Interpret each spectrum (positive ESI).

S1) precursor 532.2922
dominant (over 33%): 335.235 [C24H31O+ (C2H15NO7S lost)] 460.250 [C26H38NO4S+ (H8O4 lost)] 227.144 [C16H19O+] 317.224 [C24H29+] 126.023 [C2H8NO3S+] 208.065 [C7H14NO4S+]
intermediate (8 to 33%): 209.133 [C16H17+] 253.160 336.239 225.164 [C17H21+] 318.231 235.148 [C18H19+] 211.147 [C16H19+] 478.261 [C26H40NO5S+ (3 H2O lost)]
Interpretation: C26H46NO8S+; most likely C26H45NO8S as [M+H]+. No structure assigned. Likely class: Steroids and steroid derivatives. Estimated probability 0.99. tR 212 s.
Ranked candidates for C26H45NO8S [M+H]+: CC(CCC(=O)NCCS(=O)(=O)O)C1CCC2(O)C3C(O)CC4CC(O)CC(O)C4(C)C3CCC12C (0.04) | CC(CCC(=O)NCCS(=O)(=O)O)C1CCC2C3C(O)C(O)C4CC(O)CCC4(C)C3CC(O)C12C (in silico) (0.03) | CC(CCC(=O)NCCS(=O)(=O)O)C1CCC2C3C(O)CC4CC(O)CC(O)C4(C)C3CC(O)C12C (in silico) (0.03) | something else (0.90)

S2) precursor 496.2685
dominant (over 33%): 126.023 [C2H8NO3S+] 335.235 [C24H31O+ (C2H11NO5S lost)] 208.063 [C7H14NO4S+] 211.148 [C16H19+] 227.143 [C16H19O+] 197.132 [C15H17+] 157.102 [C12H13+] 209.133 [C16H17+] 317.226 [C24H29+ (C2H13NO6S lost)] 159.120 [C9H19S+] 235.148 [C18H19+]
intermediate (8 to 33%): 199.148 [C15H19+] 225.163 [C17H21+] 460.249 [C26H38NO4S+ (2 H2O lost)]
Interpretation: Composition C26H42NO6S+; not identified further. Likely class: Steroids and steroid derivatives. Estimated probability 1.00. tR 221 s.

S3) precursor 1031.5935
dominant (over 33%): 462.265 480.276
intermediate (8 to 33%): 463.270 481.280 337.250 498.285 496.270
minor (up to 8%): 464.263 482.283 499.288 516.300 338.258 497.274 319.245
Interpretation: Composition C52H91N2O14S2+; not identified further. Likely class: Steroids and steroid derivatives. Estimated probability 1.00. tR 229 s.
Ranked candidates for C26H45NO7S [2M+H]+: Taurocholic acid, CC(CCC(=O)NCCS(=O)(=O)O)C1CCC2C3C(O)CC4CC(O)CCC4(C)C3CC(O)C12C (0.30) | CC1CC(O)CC2CC(O)C3C(CC(O)C4(C)C(C(C)CCC(=O)NCCS(=O)(=O)O)CCC34)C12 (0.03) | something else (0.67)

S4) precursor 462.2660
dominant (over 33%): 227.143 [C16H19O+] 209.134 126.023 [C2H8NO3S+] 199.147 [C15H19+] 319.241 [C24H31+ (C2H9NO4S lost)] 337.251 [C24H33O+ (C2H7NO3S lost)] 213.164 [C16H21+] 159.116 [C12H15+] 183.118 208.064 [C7H14NO4S+]
intermediate (8 to 33%): 185.131 [C14H17+] 225.163 [C17H21+] 227.179 [C17H23+] 171.115
Interpretation: Level 3: related to the [M+H-2H2O]+ ion of Taurodeoxycholic acid, CC(CCC(=O)NCCS(=O)(=O)O)C1CCC2C3CCC4CC(O)CCC4(C)C3CC(O)C12C, with -H2 (-2.0157 Da). That gives C26H40NO4S+. The link is tentative. tR 243 s.

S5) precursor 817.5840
dominant (over 33%): 373.271 [C24H37O3+] 355.261 [C24H35O2+]
intermediate (8 to 33%): 374.275 356.263
minor (up to 8%): 247.167 [C16H23O2+] 375.275 337.252 245.153 261.186 357.270 159.116 231.174 319.242 207.143
Interpretation: Composition C48H81O10+; not identified further. Likely class: Steroids and steroid derivatives. Estimated probability 1.00. tR 297 s.
Ranked candidates for C24H40O5 [2M+H]+: cholic acid, CC(CCC(=O)O)C1CCC2C3C(O)CC4CC(O)CCC4(C)C3CC(O)C12C (0.30) | something else (0.70)

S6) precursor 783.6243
dominant (over 33%): 356.293 [C24H38NO+]
intermediate (8 to 33%): 357.296 374.304 [C24H40NO2+] 339.267 [C24H35O+]
minor (up to 8%): 375.309 321.255 201.164 [C15H21+] 175.147 [C13H19+] 149.133 [C11H17+] 358.302 340.273 161.134 215.183 180.140
Interpretation: Composition C48H83N2O6+; not identified further. Likely class: Steroids and steroid derivatives. Estimated probability 0.94. tR 305 s.
Ranked candidates for C24H41NO3 [2M+H]+: CC(CCC(N)=O)C1CCC2C3CC(O)C4CC(O)CCC4(C)C3CCC12C (in silico) (0.17) | CC(CCC(N)=O)C1CCC2C3C(O)CC4CC(O)CCC4(C)C3CCC12C (0.14) | something else (0.69)

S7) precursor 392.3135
dominant (over 33%): 149.133 [C11H17+] 201.164 [C15H21+ (C9H21NO3 lost)] 177.129 147.116 [C11H15+] 215.182 135.117 [C10H15+] 161.133 [C12H17+] 175.148 [C13H19+] 339.266 [C24H35O+ (2 H2O + NH3 lost)] 159.117 [C12H15+] 211.148 [C16H19+ (C8H23NO3 lost)] 133.100 [C10H13+] 121.101 [C9H13+] 163.113
Interpretation: C24H42NO3+; most likely C24H41NO3 as [M+H]+. No structure assigned. Estimated probability 0.96. tR 307 s.
Ranked candidates for C24H41NO3 [M+H]+: CC(CCC(N)=O)C1CCC2C3C(O)CC4CC(O)CCC4(C)C3CCC12C (0.24) | CC(CCC(N)=O)C1CCC2C3CC(O)C4CC(O)CCC4(C)C3CCC12C (in silico) (0.08) | something else (0.68)

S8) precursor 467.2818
dominant (over 33%): 351.304 369.314 [C26H41O+ (H2O4S lost)] 147.120 [C8H19S+] 243.213 145.101 [C11H13+] 107.086 [C8H11+]
intermediate (8 to 33%): 159.119 [C9H19S+] 257.228 213.161 370.315 255.212 133.104 [C7H17S+] 173.132 [C13H17+] 135.118
Interpretation: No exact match. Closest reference: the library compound, CC(CCCC(C)(O)COS(=O)(=O)O)C1CCC2C3C(O)CC4CC(O)CCC4(C)C3CC(O)C12C ([M+H-2H2O]+ 497.2931), shifted by -30.0106 (-CH2O). That gives C26H43O5S+. The link is tentative. tR 310 s.

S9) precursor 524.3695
dominant (over 33%): 184.074 104.109 506.361 [C26H53NO6P+ (H2O lost)]
intermediate (8 to 33%): 125.001 507.362 427.319 [C21H48O6P+ (C5H7NO lost)]
minor (up to 8%): 148.004 185.077 428.318 445.323 446.330 524.376 [C26H55NO7P+ (precursor)] 427.285 184.029
Interpretation: Composition C26H55NO7P+; not identified further. Estimated probability 0.99. tR 311 s.

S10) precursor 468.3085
dominant (over 33%): 184.075 [C12H10NO+]
intermediate (8 to 33%): 104.111 185.078
minor (up to 8%): 125.003 468.302 329.200 145.103 137.048 285.245 159.117 [C12H15+] 104.088 329.171 203.184 201.167
Interpretation: Composition C22H47NO7P+; not identified further. Estimated probability 0.91. tR 324 s.

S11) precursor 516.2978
dominant (over 33%): 337.247 462.266 [C26H40NO4S+ (3 H2O lost)] 184.074 126.023 [C2H8NO3S+] 319.236 227.144 209.131 [C16H17+]
intermediate (8 to 33%): 208.064 [C7H14NO4S+] 199.149 [C15H19+] 225.163 [C17H21+] 213.164 [C16H21+] 227.177 159.122 229.153
Interpretation: Level 3: C26H45NO7S | [M+H]+ | Taurocholic acid or isomer | CC(CCC(O)=NCCS(=O)(=O)O)C1CCC2C3C(O)CC4CC(O)CCC4(C)C3CC(O)C12C. (Lipids and lipid-like molecules / Steroids and steroid derivatives). tR 331 s.

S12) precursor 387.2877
dominant (over 33%): 369.277 [C25H37O2+ (H2O lost)] 213.164 [C16H21+ (C9H18O3 lost)] 187.149 [C14H19+] 119.087 [C9H11+] 147.118 [C11H15+] 211.149 [C16H19+ (C9H20O3 lost)] 199.145 145.103 133.103 107.088 157.102 [C12H13+] 275.199 [C18H27O2+ (C7H12O lost)] 161.135 173.134 [C13H17+]
Interpretation: Precursor ion composition C25H39O3+; no structure assigned. tR 337 s.

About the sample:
Source given for the study: animalia
Acquired on: maXis
Preparation in this study: Bile extracts, positive mode LC-MS/MS on a Bruker maXis instrument.
Material: bile
Method: positive mode LC-MS/MS, maXis
Study: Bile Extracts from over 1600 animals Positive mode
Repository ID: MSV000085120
